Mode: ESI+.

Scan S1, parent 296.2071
**VS above 50% of base peak** 89.0598 [C4H9O2+], 133.0860 [C6H13O3+]
**S 15-50%** 85.0650 [C5H9O+], 87.0442 [C4H7O2+], 129.0911 [C7H13O2+], 279.1806 [C13H27O6+ (loss of NH3)]
**M 4-15%** 117.0911 [C6H13O2+], 173.1174, 177.1124 [C8H17O4+], 196.1699 [C12H22NO+], 251.1855 [C12H27O5+ (loss of CH3NO)], 278.1398
**W below 4%** 235.1538, 278.1045
-> Ion C13H30NO6+, likely [M+NH4]+ of C13H26O6; structure open. Retention 4.6 min.
Candidates for C13H26O6 [M+NH4]+, with the chance of each: C=CCOCCOCCOCCOCCOCCO, p=49% | something else, p=51%

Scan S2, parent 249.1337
**VS above 50% of base peak** 111.0442 [C6H7O2+], 115.0754 [C6H11O2+], 161.0812 [C7H13O4+ (loss of C4H8O2)]
**S 15-50%** 83.0494 [C5H7O+], 129.0547 [C6H9O3+], 143.0704 [C7H11O3+], 155.0703 [C8H11O3+ (loss of C3H10O3)], 173.0811 [C8H13O4+ (loss of C3H8O2)], 187.0968 [C9H15O4+ (loss of C2H6O2)], 204.1161, 217.1093, 232.1107
**M 4-15%** 97.0648 [C6H9O+], 112.0758
-> Ion C11H21O6+, likely [M+H]+ of C11H20O6; structure open. Retention 4.8 min.
Candidates for C11H20O6 [M+H]+, with the chance of each: 6-O-[2-(2-hydroxyethoxy)ethyl] 1-O-methyl hexanedioate, COC(=O)CCCCC(=O)OCCOCCO (in silico), p=13% | O=C(O)CCCCCC(=O)OCCOCCO (in silico), p=4% | something else, p=83%

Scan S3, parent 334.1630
**VS above 50% of base peak** 206.0789 [C9H13NNaO3+], 334.1636 [C16H25NNaO5+ (precursor)]
**S 15-50%** 97.0649 [C6H9O+]
**M 4-15%** 95.0856 [C7H11+], 99.0441 [C5H7O2+], 101.0599 [C5H9O2+], 109.0648 [C7H9O+], 113.0598 [C6H9O2+], 115.0754 [C6H11O2+], 123.0803, 131.0703 [C6H11O3+], 317.1756
**W below 4%** 93.0700 [C7H9+], 137.0963 [C9H13O+]
-> Ion formula C16H25NNaO5+; adduct and structure open. Another ion of the same compound would help confirm this. Retention 7.0 min.

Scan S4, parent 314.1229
**VS above 50% of base peak** 89.0598 [C4H9O2+], 103.0390 [C4H7O3+]
**S 15-50%** 87.0442 [C4H7O2+], 131.0703 [C6H11O3+], 133.0859 [C6H13O3+], 177.1122 [C8H17O4+], 297.1548
**M 4-15%** 103.0754 [C5H11O2+], 147.0652 [C6H11O4+], 163.0966 [C7H15O4+], 175.0966 [C8H15O4+], 191.0913 [C8H15O5+], 251.1492, 269.1596
-> Ion formula C14H20NO7+; adduct and structure open. Retention 3.0 min.

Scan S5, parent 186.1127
**VS above 50% of base peak** 126.0914 [C7H12NO+ (loss of C2H4O2)]
**S 15-50%** 109.0649 [C7H9O+ (loss of C2H7NO2)], 126.1278
**M 4-15%** 98.0966 [C6H12N+ (loss of C3H4O3)], 108.0809 [C7H10N+ (loss of C2H6O3)], 140.1071 [C8H14NO+ (loss of CH2O2)], 144.1021 [C7H14NO2+ (loss of C2H2O)], 150.0914 [C9H12NO+ (loss of 2 H2O)], 168.1019 [C9H14NO2+ (loss of H2O)]
**W below 4%** 81.0701, 141.0547, 186.1137 [C9H16NO3+ (precursor)]
-> Ion formula C9H16NO3+; adduct and structure open. Retention 3.2 min.

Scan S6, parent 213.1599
**VS above 50% of base peak** 168.1384 [C10H18NO+ (loss of CH3NO)], 196.1333 [C11H18NO2+ (loss of NH3)]
**S 15-50%** 128.0707 [C6H10NO2+ (loss of C5H11N)]
**M 4-15%** 86.0966 [C5H12N+], 100.0757 [C5H10NO+], 111.0442 [C6H7O2+], 112.0758 [C6H10NO+], 140.0706 [C7H10NO2+ (loss of C4H11N)], 213.1595 [C11H21N2O2+ (precursor)]
**W below 4%** 149.0962, 153.0546, 178.1228, 195.1018
-> Ion formula C11H21N2O2+; adduct and structure open. Retention 4.1 min.

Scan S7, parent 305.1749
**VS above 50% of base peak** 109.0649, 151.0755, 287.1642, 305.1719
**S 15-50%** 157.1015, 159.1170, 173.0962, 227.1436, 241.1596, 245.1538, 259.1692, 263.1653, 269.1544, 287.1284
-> Unknown. Retention 7.3 min.

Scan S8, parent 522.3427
**VS above 50% of base peak** 522.3434 [C29H48NO7+ (precursor)]
**S 15-50%** 110.0966 [C7H12N+], 504.3332 [C29H46NO6+ (loss of H2O)]
**M 4-15%** 416.3189, 434.3261 [C26H44NO4+ (loss of C3H4O3)], 486.3228 [C29H44NO5+ (loss of 2 H2O)]
**W below 4%** 81.0701 [C6H9+], 93.0701 [C7H9+], 95.0492 [C6H7O+], 97.0649 [C6H9O+], 107.0855 [C8H11+], 109.0649 [C7H9O+], 119.0855 [C9H11+], 177.0909 [C11H13O2+]
-> Ion formula C29H48NO7+; adduct and structure open. Retention 7.0 min.

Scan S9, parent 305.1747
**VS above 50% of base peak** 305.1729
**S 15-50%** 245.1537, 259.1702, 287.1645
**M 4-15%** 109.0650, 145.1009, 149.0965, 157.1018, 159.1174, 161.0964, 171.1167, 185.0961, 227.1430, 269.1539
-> No confident match or formula. Retention 7.9 min.

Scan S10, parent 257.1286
**VS above 50% of base peak** 229.1337 [C14H17N2O+ (loss of CO)], 242.1052 [C14H14N2O2+•], 257.1294 [C15H17N2O2+ (precursor)]
**S 15-50%** 200.0945 [C12H12N2O+•], 212.1072 [C14H14NO+ (loss of CH3NO)], 228.0890 [C13H12N2O2+•], 229.0982 [C13H13N2O2+ (loss of C2H4)]
**M 4-15%** 179.1067 [C11H15O2+ (loss of C4H2N2)], 184.1122 [C13H14N+ (loss of C2H3NO2)], 197.0833 [C13H11NO+•], 201.1392 [C13H17N2+ (loss of C2O2)], 213.0664 [C12H9N2O2+ (loss of C3H8)], 240.1027 [C15H14NO2+ (loss of NH3)], 241.0974 [C14H13N2O2+ (loss of CH4)]
-> Ion formula C15H17N2O2+; adduct and structure open. Retention 7.3 min.

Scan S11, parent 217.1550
**VS above 50% of base peak** 200.1280 [C10H18NO3+ (loss of NH3)], 217.1549 [C10H21N2O3+ (precursor)]
**S 15-50%** 86.0601 [C4H8NO+], 100.1121 [C6H14N+], 104.0706 [C4H10NO2+], 114.0914 [C6H12NO+], 117.1387 [C6H17N2+], 199.1439 [C10H19N2O2+ (loss of H2O)]
**M 4-15%** 87.0442 [C4H7O2+], 100.0395 [C4H6NO2+], 114.0554 [C5H8NO2+], 156.1025 [C8H14NO2+ (loss of C2H7NO)], 168.1018 [C9H14NO2+ (loss of CH7NO)], 199.1069
-> Ion C10H21N2O3+, likely [M+H]+ of C10H20N2O3; structure open. Class: Carboxylic acids and derivatives. Retention 1.0 min.
Candidates for C10H20N2O3 [M+H]+, with the chance of each: 4-(6-aminohexanoylamino)butanoic acid, NCCCCCC(=O)NCCCC(=O)O (in silico), p=17% | something else, p=83%

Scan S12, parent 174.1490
**VS above 50% of base peak** 97.1012 [C7H13+ (loss of C2H7NO2)], 121.1012 [C9H13+ (loss of 2 H2O + NH3)], 139.1118 [C9H15O+ (loss of H2O + NH3)]
**S 15-50%** 81.0701 [C6H9+ (loss of C3H11NO2)], 93.0700 [C7H9+ (loss of C2H11NO2)], 95.0856 [C7H11+ (loss of C2H9NO2)], 97.0649 [C6H9O+ (loss of C3H11NO)], 111.1169 [C8H15+ (loss of CH5NO2)], 156.1384 [C9H18NO+ (loss of H2O)]
**M 4-15%** 79.0544 [C6H7+ (loss of C3H13NO2)], 83.0493 [C5H7O+ (loss of C4H13NO)], 86.0602 [C4H8NO+ (loss of C5H12O)], 100.0757 [C5H10NO+ (loss of C4H10O)], 114.1277 [C7H16N+ (loss of C2H4O2)]
-> Ion formula C9H20NO2+; adduct and structure open. Class: Fatty Acyls. Retention 4.2 min.

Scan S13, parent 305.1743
**VS above 50% of base peak** 287.1638 [C18H23O3+ (loss of H2O)], 305.1725 [C18H25O4+ (precursor)]
**S 15-50%** 245.1538 [C16H21O2+ (loss of C2H4O2)], 259.1691 [C17H23O2+ (loss of CH2O2)], 269.1531 [C18H21O2+ (loss of 2 H2O)]
**M 4-15%** 107.0858 [C8H11+], 119.0858 [C9H11+], 157.1015 [C12H13+], 159.1171 [C12H15+], 171.1176 [C13H15+], 189.1280 [C13H17O+], 227.1079, 227.1426 [C16H19O+ (loss of C2H6O3)], 241.1587 [C17H21O+ (loss of CH2O2 + H2O)]
-> Level 3: related to the [M+H]+ ion of Damsin, C=C1C(=O)OC2C1CCC(C)C1CCC(=O)C12C, with +C3H4O (+56.0262 Da). Ion C18H25O4+, neutral C18H24O4. The formula is firmer than the structure. Retention 7.7 min.

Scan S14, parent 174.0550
**VS above 50% of base peak** 146.0601 [C9H8NO+ (loss of CO)], 174.0550 [C10H8NO2+ (precursor)]
**M 4-15%** 128.0494 [C9H6N+ (loss of CH2O2)], 151.0755, 160.0808
-> Ion formula C10H8NO2+; adduct and structure open. Retention 2.9 min.
Candidates, with the chance of each: (2-oxo-2,3-dihydro-1H-indol-3-yl)acetic acid, O=C(O)CC1C(O)=Nc2ccccc21 as [M+H-H2O]+, p=26% | 2-quinolinecarboxylic acid, O=C(O)c1ccc2ccccc2n1 as [M+H]+, p=4% | something else, p=70%

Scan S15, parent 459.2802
**VS above 50% of base peak** 89.0599 [C4H9O2+], 133.0860 [C6H13O3+]
**M 4-15%** 87.0442 [C4H7O2+], 177.1123 [C8H17O4+]
**W below 4%** 107.0702, 131.0703, 212.1180
-> Ion formula C20H43O11+; adduct and structure open. Retention 4.1 min.

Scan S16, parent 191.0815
**VS above 50% of base peak** 147.0553 [C8H7N2O+ (loss of C2H4O)], 191.0816 [C10H11N2O2+ (precursor)]
**S 15-50%** 173.0711 [C10H9N2O+ (loss of H2O)]
-> Ion C10H11N2O2+, likely [M+H]+ of C10H10N2O2; structure open. Retention 3.6 min.
Candidates for C10H10N2O2 [M+H]+, with the chance of each: 3-(2-Hydroxyethyl)quinazolin-4(3H)-one, O=c1c2ccccc2ncn1CCO, p=10% | 2-[(1S)-1-hydroxyethyl]-1H-quinazolin-4-one, CC(O)c1nc(O)c2ccccc2n1, p=5% | something else, p=85%

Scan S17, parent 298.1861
**VS above 50% of base peak** 103.0390 [C4H7O3+], 186.1125 [C9H16NO3+], 207.1225 [C9H19O5+ (loss of C3H9NO2)], 253.1287 [C10H21O7+ (loss of C2H7N)], 280.1188, 280.1909
**S 15-50%** 89.0598 [C4H9O2+], 121.0860 [C5H13O3+], 126.0549, 133.0859 [C6H13O3+], 168.1018 [C9H14NO2+], 227.1758, 235.1174 [C10H19O6+ (loss of C2H9NO)], 280.0818
-> Ion formula C12H28NO7+; adduct and structure open. Retention 2.5 min.

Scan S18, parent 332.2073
**VS above 50% of base peak** 89.0599 [C4H9O2+], 121.0649 [C8H9O+]
**S 15-50%** 93.0700 [C7H9+], 133.0860 [C6H13O3+], 165.0912 [C10H13O2+], 209.1174, 315.1807 [C16H27O6+ (loss of NH3)]
**M 4-15%** 91.0542 [C7H7+], 95.0493 [C6H7O+], 112.0759, 136.1123, 147.0806 [C10H11O+], 177.1125 [C8H17O4+]
**W below 4%** 283.1168
-> Ion formula C16H30NO6+; adduct and structure open. Retention 6.4 min.

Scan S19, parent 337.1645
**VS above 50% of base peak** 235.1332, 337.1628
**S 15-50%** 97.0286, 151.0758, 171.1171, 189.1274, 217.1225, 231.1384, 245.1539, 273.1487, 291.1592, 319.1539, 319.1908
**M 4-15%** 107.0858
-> Unassigned. Retention 7.2 min.

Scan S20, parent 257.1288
**VS above 50% of base peak** 257.1298 [C15H17N2O2+ (precursor)]
**S 15-50%** 212.1074 [C14H14NO+ (loss of CH3NO)], 228.0895 [C13H12N2O2+•], 229.0986, 229.1341 [C14H17N2O+ (loss of CO)], 242.1053 [C14H14N2O2+•]
**M 4-15%** 109.0648 [C7H9O+], 119.0858 [C9H11+], 137.0597 [C8H9O2+], 137.0961 [C9H13O+], 165.0551, 179.1066 [C11H15O2+ (loss of C4H2N2)], 197.0822, 207.1025
-> Ion formula C15H17N2O2+; adduct and structure open. Retention 6.4 min.

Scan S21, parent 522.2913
**VS above 50% of base peak** 103.0391 [C4H7O3+], 121.0649 [C8H9O+]
**S 15-50%** 87.0443 [C4H7O2+], 89.0599 [C4H9O2+], 131.0704 [C6H11O3+], 165.0913 [C10H13O2+], 209.1176 [C12H17O3+]
**M 4-15%** 93.0701 [C7H9+], 95.0492 [C6H7O+], 133.0863 [C6H13O3+], 135.0807 [C9H11O+], 147.0653 [C6H11O4+], 147.0806 [C10H11O+], 175.0972 [C8H15O4+]
-> Ion C24H44NO11+, likely [M+NH4]+ of C24H40O11; structure open. Class: Phenol ethers. Retention 7.1 min.
Candidates for C24H40O11 [M+NH4]+, with the chance of each: O=C(O)COCCOCCOCCOCCOCCOCCOCCOCCOc1ccccc1, p=27% | something else, p=73%

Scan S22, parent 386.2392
**VS above 50% of base peak** 87.0443 [C4H7O2+]
**S 15-50%** 89.0599 [C4H9O2+], 133.0861 [C6H13O3+], 333.1343, 351.1451
**M 4-15%** 287.1283, 305.1027, 305.1392, 323.1132, 351.1073, 369.1181, 369.1560, 369.2125 [C16H33O9+ (loss of NH3)], 386.2400 [C16H36NO9+ (precursor)]
-> Ion C16H36NO9+, likely [M+NH4]+ of C16H32O9; structure open. Retention 4.4 min.

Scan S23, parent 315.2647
**VS above 50% of base peak** 212.2011 [C13H26NO+]
**M 4-15%** 95.0857 [C7H11+], 297.1487
**W below 4%** 81.0701, 93.0703, 97.0649, 109.0649, 123.0807, 131.0855, 135.0809, 155.1431, 157.1017, 171.1170, 269.1541
-> Ion formula C17H35N2O3+; adduct and structure open. Class: Carboxylic acids and derivatives. Retention 7.2 min.
Candidates for C17H34N2O3 [M+H]+, with the chance of each: 2-[3-(decanoylamino)propyl-dimethylazaniumyl]acetate, CCCCCCCCCC(=O)NCCC[N+](C)(C)CC(=O)[O-], p=30% | something else, p=70%

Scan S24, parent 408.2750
**VS above 50% of base peak** 278.2118 [C17H28NO2+], 408.2763 [C23H38NO5+ (precursor)]
**S 15-50%** 372.2538 [C23H34NO3+ (loss of 2 H2O)], 390.2646 [C23H36NO4+ (loss of H2O)]
**M 4-15%** 113.0836, 126.0914 [C7H12NO+], 153.1149
**W below 4%** 147.1168, 152.1073 [C9H14NO+], 260.2017, 328.2633, 354.2419, 390.1603, 391.1402
-> Ion formula C23H38NO5+; adduct and structure open. Retention 4.3 min.

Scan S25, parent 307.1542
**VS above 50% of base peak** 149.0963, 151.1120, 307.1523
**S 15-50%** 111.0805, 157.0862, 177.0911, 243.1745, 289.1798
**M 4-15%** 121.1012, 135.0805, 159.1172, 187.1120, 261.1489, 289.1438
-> No annotation. Retention 7.4 min.

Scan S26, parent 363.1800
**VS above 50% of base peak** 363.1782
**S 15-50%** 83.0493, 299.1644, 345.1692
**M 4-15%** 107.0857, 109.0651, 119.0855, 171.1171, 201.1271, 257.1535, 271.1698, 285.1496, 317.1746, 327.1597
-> Unknown. Retention 7.9 min.

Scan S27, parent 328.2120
**VS above 50% of base peak** 265.1440 [C15H21O4+ (loss of C2H9NO)], 293.1385, 293.1750 [C17H25O4+ (loss of H2O + NH3)], 311.1488
**S 15-50%** 125.0962 [C8H13O+], 187.1116, 209.1172 [C12H17O3+], 219.1021, 219.1379 [C14H19O2+], 233.1174 [C14H17O3+ (loss of C3H13NO2)], 247.1334 [C15H19O3+ (loss of C2H11NO2)], 251.1284 [C14H19O4+ (loss of C3H11NO)], 275.1278, 279.1229
-> Ion C17H30NO5+, likely [M+NH4]+ of C17H26O5; structure open. Retention 6.6 min.

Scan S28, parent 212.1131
**VS above 50% of base peak** 85.0286 [C4H5O2+], 127.0390 [C6H7O3+ (loss of CH11NO3)], 145.0496 [C6H9O4+ (loss of CH9NO2)]
**S 15-50%** 91.0391 [C3H7O3+], 97.0285 [C5H5O2+], 99.0442 [C5H7O2+], 163.0605 [C6H11O5+ (loss of CH7NO)], 189.0006
**M 4-15%** 87.0442 [C4H7O2+], 113.9637, 129.0547 [C6H9O3+ (loss of CH9NO3)], 159.0653 [C7H11O4+ (loss of 2 H2O + NH3)], 174.9851, 179.9802
-> Ion C7H18NO6+, likely [M+NH4]+ of C7H14O6; structure open. Retention 0.8 min.

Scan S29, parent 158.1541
**VS above 50% of base peak** 158.1542 [C9H20NO+ (precursor)]
**S 15-50%** 88.0758 [C4H10NO+ (loss of C5H10)]
**M 4-15%** 102.0915 [C5H12NO+ (loss of C4H8)]
**W below 4%** 81.0702, 86.0601, 97.0079, 100.0758, 106.9920, 116.1071 [C6H14NO+ (loss of C3H6)], 125.0026
-> Ion C9H20NO+, likely [M+H]+ of C9H19NO; structure open. Retention 8.0 min.
Candidates for C9H19NO [M+H]+, with the chance of each: Nonanamide, CCCCCCCCC(N)=O, p=30% | something else, p=70%

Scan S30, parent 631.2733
**VS above 50% of base peak** 631.2745 [C31H44NaO12+ (precursor)]
**S 15-50%** 487.1937 [C24H32NaO9+], 545.1994 [C26H34NaO11+ (loss of C5H10O)]
**M 4-15%** 517.2090
**W below 4%** 192.0039, 614.4130
-> Ion formula C31H44NaO12+; adduct and structure open. Retention 6.5 min.

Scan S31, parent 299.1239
**VS above 50% of base peak** 299.1254 [C13H19N2O6+ (precursor)]
**S 15-50%** 281.1139 [C13H17N2O5+ (loss of H2O)]
**M 4-15%** 235.1089 [C12H15N2O3+ (loss of CH2O2 + H2O)], 236.0907, 239.1031 [C11H15N2O4+ (loss of C2H4O2)], 253.1188 [C12H17N2O4+ (loss of CH2O2)], 263.1027 [C13H15N2O4+ (loss of 2 H2O)], 264.0869 [C13H14NO5+ (loss of H2O + NH3)], 281.0771, 281.1514, 282.0999
**W below 4%** 192.1021 [C11H14NO2+], 253.0830 [C11H13N2O5+ (loss of C2H6O)], 254.1029 [C12H16NO5+ (loss of CH3NO)]
-> Tentative composition C13H19N2O6+. Retention 1.1 min.

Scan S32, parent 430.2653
**VS above 50% of base peak** 87.0442 [C4H7O2+]
**S 15-50%** 89.0598 [C4H9O2+], 133.0861 [C6H13O3+]
**M 4-15%** 303.1231, 331.1179, 331.1553, 335.1129, 349.1287, 367.1396, 377.1231, 377.1615, 395.1299, 395.1729, 413.1414
-> Ion C18H40NO10+, likely [M+NH4]+ of C18H36O10; structure open. Retention 4.6 min.

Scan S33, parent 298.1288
**VS above 50% of base peak** 280.1187 [C14H18NO5+ (loss of H2O)], 280.1894, 298.1295 [C14H20NO6+ (precursor)]
**S 15-50%** 220.0965 [C12H14NO3+ (loss of C2H6O3)], 234.1122 [C13H16NO3+ (loss of CH2O2 + H2O)], 235.0953, 238.1072 [C12H16NO4+ (loss of C2H4O2)], 248.0908, 252.1225 [C13H18NO4+ (loss of CH2O2)], 262.1088, 263.0903, 280.1558, 281.0975, 281.1436
-> Ion formula C14H20NO6+; adduct and structure open. Retention 3.6 min.

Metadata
Source given for the study: environmental samples
Mass spectrometer: Q Exactive
Setting: dark incubation experiment
Material: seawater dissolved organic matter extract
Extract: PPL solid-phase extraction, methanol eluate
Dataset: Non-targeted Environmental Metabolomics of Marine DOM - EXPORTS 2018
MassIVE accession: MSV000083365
